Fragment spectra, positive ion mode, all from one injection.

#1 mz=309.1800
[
[126.091, 100] "C7H12NO+"
[291.169, 44] "C16H23N2O3+ (H2O lost)"
[83.086, 35] "C6H11+"
[166.086, 35] "C9H12NO2+"
[228.048, 17]
[55.055, 17] "C4H7+"
[127.095, 10]
[292.173, 10]
[265.159, 8]
[309.181, 6] "C16H25N2O4+ (precursor)"
]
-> Formula C16H24N2O4 ([M+H]+), rings plus double bonds: 6. No structure assigned. Retention time: 168 s.

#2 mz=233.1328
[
[233.132, 100] "C18H17+ (precursor)"
[91.054, 46] "C7H7+"
[105.070, 26] "C8H9+"
[117.070, 16] "C9H9+"
[191.085, 14] "C15H11+ (C3H6 lost)"
[218.109, 13] "C17H14+•"
[205.101, 11] "C16H13+ (C2H4 lost)"
[155.085, 8] "C12H11+ (C6H6 lost)"
[216.142, 4]
[88.022, 4]
]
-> Composition C18H17+; not identified further. Retention time: 229 s.
Candidates, with the chance of each: C=CC=C1c2ccccc2CCc2ccccc21 as [M+H]+ 11% | OCCC=C1c2ccccc2CCc2ccccc21 as [M+H-H2O]+ 3% | none of these 86%

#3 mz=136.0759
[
[91.054, 100] "C7H7+ (CH3NO lost)"
[136.077, 27] "C8H10NO+ (precursor)"
[128.952, 14]
[55.935, 12]
[107.087, 11]
[94.066, 9] "C6H8N+ (C2H2O lost)"
[114.972, 9]
[93.070, 7] "C7H9+ (HNCO lost)"
[110.061, 5] "C6H8NO+ (C2H2 lost)"
[118.066, 5] "C8H8N+ (H2O lost)"
]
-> Composition C8H10NO+; not identified further. May be an in-source fragment. Retention time: 161 s.

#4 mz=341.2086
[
[341.209, 100] "C20H30NaO3+ (precursor)"
[163.075, 23]
[95.086, 20] "C7H11+"
[93.070, 20] "C7H9+"
[81.070, 18] "C6H9+"
[79.054, 15] "C6H7+"
[67.055, 14] "C5H7+"
[91.054, 14] "C7H7+"
[105.070, 14] "C8H9+"
[149.096, 13]
]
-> Level 3: related to the [M+Na]+ ion of 3Beta-Hydroxy-23,24-Bisnorchol-5-Enic Acid, CC(C(=O)O)C1CCC2C3CC=C4CC(O)CCC4(C)C3CCC12C, with -C2H4 (-28.0313 Da). Ion C20H30NaO3+, neutral C20H30O3. The scaffold is a hypothesis. Retention time: 322 s.

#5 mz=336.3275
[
[95.085, 100] "C7H11+"
[81.070, 96] "C6H9+"
[109.101, 72] "C8H13+"
[83.086, 66] "C6H11+"
[69.070, 63] "C5H9+"
[97.101, 58] "C7H13+"
[319.299, 47] "C22H39O+ (NH3 lost)"
[67.055, 45] "C5H7+"
[123.117, 44] "C9H15+"
[57.070, 38] "C4H9+"
]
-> Best ion formula, uncertain: C22H42NO+. Retention time: 335 s.

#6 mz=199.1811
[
[74.097, 100] "C4H12N+"
[199.181, 38] "C11H23N2O+ (precursor)"
[128.951, 37]
[100.076, 34] "C5H10NO+ (C6H13N lost)"
[146.962, 29]
[158.961, 16]
[135.947, 15]
[153.958, 11]
[131.976, 10]
[114.056, 9]
]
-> Ion C11H23N2O+, likely [M+H]+ of C11H22N2O; structure open. Likely class: Organic carbonic acids and derivatives. Retention time: 164 s.
Candidates for C11H22N2O [M+H]+, with the chance of each: 3-cyclohexyl-1,1-diethylurea, CCN(CC)C(=O)NC1CCCCC1 15% | none of these 85%

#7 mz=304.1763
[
[304.174, 100] "C14H26NO6+ (precursor)"
[86.096, 63] "C5H12N+"
[85.029, 55] "C4H5O2+"
[70.065, 46] "C4H8N+"
[110.071, 46]
[72.081, 44] "C4H10N+"
[125.060, 41] "C7H9O2+"
[84.045, 37] "C4H6NO+"
[74.060, 37] "C3H8NO+"
[120.067, 36]
]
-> Level 3: CAR 7:1;O2 | C14H25NO6 | [M+H]+. Only the carbons, unsaturation and extra oxygens of the chain are known. Retention time: 74 s.

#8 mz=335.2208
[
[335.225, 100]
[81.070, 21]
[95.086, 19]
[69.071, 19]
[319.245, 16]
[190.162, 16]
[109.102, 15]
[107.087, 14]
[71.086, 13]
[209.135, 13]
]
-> No confident match or formula. Retention time: 292 s.

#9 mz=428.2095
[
[165.091, 100] "C10H13O2+"
[166.094, 12]
[276.126, 9] "C12H22NO4S+"
[123.117, 5] "C9H15+"
[126.022, 4]
]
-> Composition C21H34NO6S+; not identified further. Retention time: 218 s.

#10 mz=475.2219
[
[229.154, 100] "C11H21N2O3+"
[70.065, 83] "C4H8N+"
[89.060, 18] "C4H9O2+"
[86.096, 16] "C5H12N+"
[171.076, 16] "C7H11N2O3+"
[230.158, 12]
[133.086, 11] "C6H13O3+"
[219.080, 10]
[72.081, 7] "C4H10N+"
[56.050, 6] "C3H6N+"
]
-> Composition C20H35N4O7S+; not identified further. Retention time: 139 s.

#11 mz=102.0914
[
[102.091, 100] "C5H12NO+ (precursor)"
[57.070, 52] "C4H9+ (CH3NO lost)"
[60.045, 42] "C2H6NO+ (C3H6 lost)"
[56.965, 38]
[74.060, 21] "C3H8NO+ (C2H4 lost)"
[85.028, 20]
[79.018, 18]
[88.023, 15]
[85.065, 11] "C5H9O+ (NH3 lost)"
[59.061, 10]
]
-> Composition C5H12NO+; not identified further. Retention time: 64 s.

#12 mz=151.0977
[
[151.098, 100] "C7H11N4+ (precursor)"
[110.071, 86] "C5H8N3+ (C2H3N lost)"
[88.004, 77]
[111.079, 69]
[134.071, 65] "C7H8N3+ (NH3 lost)"
[109.076, 53] "C6H9N2+ (CH2N2 lost)"
[97.010, 51]
[93.045, 30] "C5H5N2+ (C2H6N2 lost)"
[124.087, 29] "C6H10N3+ (HCN lost)"
[112.087, 28] "C5H10N3+ (C2HN lost)"
]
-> Composition C7H11N4+; not identified further. Retention time: 466 s.

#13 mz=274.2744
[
[274.273, 100] "C16H36NO2+ (precursor)"
[88.076, 7]
[106.086, 6]
[149.098, 5]
[256.267, 5]
[133.103, 4]
[147.118, 3]
[121.102, 3] "C9H13+"
[135.118, 3] "C10H15+"
[95.086, 3] "C7H11+"
]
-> Composition C16H36NO2+; not identified further. Retention time: 274 s.

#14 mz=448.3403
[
[149.096, 100] "C10H13O+"
[166.086, 98] "C9H12NO2+"
[120.081, 93] "C8H10N+"
[89.060, 22]
[150.100, 22]
[71.086, 12] "C5H11+"
[57.070, 12] "C4H9+"
[133.086, 12]
[167.090, 10]
[73.065, 8] "C4H9O+"
]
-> Composition C27H46NO4+; not identified further. Likely class: Carboxylic acids and derivatives. Retention time: 328 s.

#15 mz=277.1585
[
[118.069, 100] "C5H12NS+"
[70.065, 72] "C4H8N+"
[86.096, 29] "C5H12N+"
[72.081, 25] "C4H10N+"
[277.157, 16] "C12H25N2O3S+ (precursor)"
[126.024, 11] "C5H6N2S+•"
[84.081, 11] "C5H10N+"
[97.101, 10] "C7H13+"
[129.102, 8] "C6H13N2O+"
[149.025, 8]
]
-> Ion C12H25N2O3S+, likely [M+H]+ of C12H24N2O3S; structure open. Retention time: 111 s.

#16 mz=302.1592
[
[85.029, 100] "C4H5O2+"
[302.159, 78] "C14H24NO6+ (precursor)"
[86.097, 78] "C5H12N+"
[197.081, 65] "C10H13O4+"
[72.081, 25] "C4H10N+"
[145.099, 23]
[116.071, 22] "C5H10NO2+"
[60.082, 20] "C3H10N+"
[70.065, 19] "C4H8N+"
[185.165, 18]
]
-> Level 3: CAR 7:2;O2 | C14H23NO6 | [M+H]+. Only the carbons, unsaturation and extra oxygens of the chain are known. Retention time: 64 s.

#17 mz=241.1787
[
[149.132, 100] "C11H17+ (C3H8O3 lost)"
[223.169, 67] "C14H23O2+ (H2O lost)"
[57.034, 55] "C3H5O+"
[205.159, 48] "C14H21O+ (2 H2O lost)"
[57.070, 46] "C4H9+"
[81.070, 34] "C6H9+"
[93.070, 30] "C7H9+"
[107.085, 28] "C8H11+"
[71.086, 28] "C5H11+"
[109.102, 27] "C8H13+"
]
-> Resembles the [M+H-H2O]+ spectrum of FA 18:1;O2 (m/z 297.2424); the precursor differs by -C4H8. Ion formula C14H25O3+. Treat the relationship as a lead only. Retention time: 273 s.

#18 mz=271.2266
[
[113.096, 100] "C7H13O+"
[85.101, 99] "C6H13+"
[95.085, 91] "C7H11+"
[81.070, 76] "C6H9+"
[97.101, 70] "C7H13+"
[69.070, 68] "C5H9+"
[109.101, 57] "C8H13+"
[83.086, 49] "C6H11+"
[271.227, 44] "C16H31O3+ (precursor)"
[57.070, 44] "C4H9+"
]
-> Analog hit: FA 18:1;O2 | [M+H-H2O]+ | delta -26.0157 | -C2H2. That gives C16H31O3+. The formula is firmer than the structure. Retention time: 317 s.

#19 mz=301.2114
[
[142.123, 100] "C8H16NO+"
[70.065, 47] "C4H8N+"
[86.096, 42] "C5H12N+"
[72.081, 22] "C4H10N+"
[144.102, 19] "C7H14NO2+"
[84.081, 16] "C5H10N+"
[116.072, 13]
[74.061, 11] "C3H8NO+"
[120.082, 10]
[69.071, 8] "C5H9+"
]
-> Ion C15H29N2O4+, likely [M+H]+ of C15H28N2O4; structure open. Retention time: 124 s.

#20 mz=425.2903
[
[371.258, 100] "C24H35O3+ (3 H2O lost)"
[353.247, 81] "C24H33O2+ (H8O4 lost)"
[227.179, 72] "C17H23+"
[59.050, 52] "C3H7O+"
[165.091, 46] "C10H13O2+"
[389.268, 42] "C24H37O4+ (2 H2O lost)"
[372.261, 38]
[354.250, 34]
[117.091, 16] "C6H13O2+"
[390.272, 16]
]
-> Ion C24H41O6+, likely [M+H]+ of C24H40O6; structure open. Retention time: 218 s.
Candidates for C24H40O6 [M+H]+, with the chance of each: CC(CCC(=O)O)C1CCC2C3C(O)C(O)C4CC(O)CCC4(C)C3CC(O)C12C 17% | CC(CCC(=O)O)C1(O)CCC2C3C(O)CC4CC(O)CCC4(C)C3CC(O)C21C 12% | CC(CCC(=O)O)C1C(O)CC2C3C(O)CC4CC(O)CCC4(C)C3CC(O)C21C 8% | 1beta-Hydroxycholic acid, CC(CCC(=O)O)C1CCC2C3C(O)CC4CC(O)CC(O)C4(C)C3CC(O)C12C 8% | none of these 55%

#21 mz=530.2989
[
[229.155, 100] "C11H21N2O3+"
[70.065, 70] "C4H8N+"
[155.081, 34] "C7H11N2O2+"
[127.087, 33] "C6H11N2O+"
[230.158, 14]
[120.081, 14] "C8H10N+"
[86.096, 14] "C5H12N+"
[126.022, 12]
[335.236, 8] "C24H31O+"
[208.064, 6]
]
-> Ion C27H40N5O6+, likely [M+H]+ of C27H39N5O6; structure open. Retention time: 173 s.
Candidates for C27H39N5O6 [M+H]+, with the chance of each: CCC(C)C(NC(=O)C1CCCN1C(=O)C(Cc1ccccc1)NC(=O)C1CCCN1C(=O)CN)C(=O)O 49% | CC(C)CC(NC(=O)C1CCCN1C(=O)C(Cc1ccccc1)NC(=O)C1CCCN1C(=O)CN)C(=O)O 21% | none of these 30%

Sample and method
Source: Mus musculus
MS platform: Q-Exactive
Preparation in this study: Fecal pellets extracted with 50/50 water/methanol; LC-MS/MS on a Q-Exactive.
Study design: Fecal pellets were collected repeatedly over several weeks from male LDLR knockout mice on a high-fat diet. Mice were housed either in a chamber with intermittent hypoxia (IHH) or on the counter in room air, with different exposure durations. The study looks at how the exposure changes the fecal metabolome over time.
Sample metadata: genotype: LDLR knockout; material: feces; latitude and longitude as deposited: 32.84 N, 117.26 W; cage: 4; extract: 50/50 water/methanol; medium: high-fat diet; setting: On counter; time: collection 14; dose: 8 weeks; treatment: room air control
Title: Mouse Fecal Metabolites
Tags: Mouse, Fecal, Feces
Accession: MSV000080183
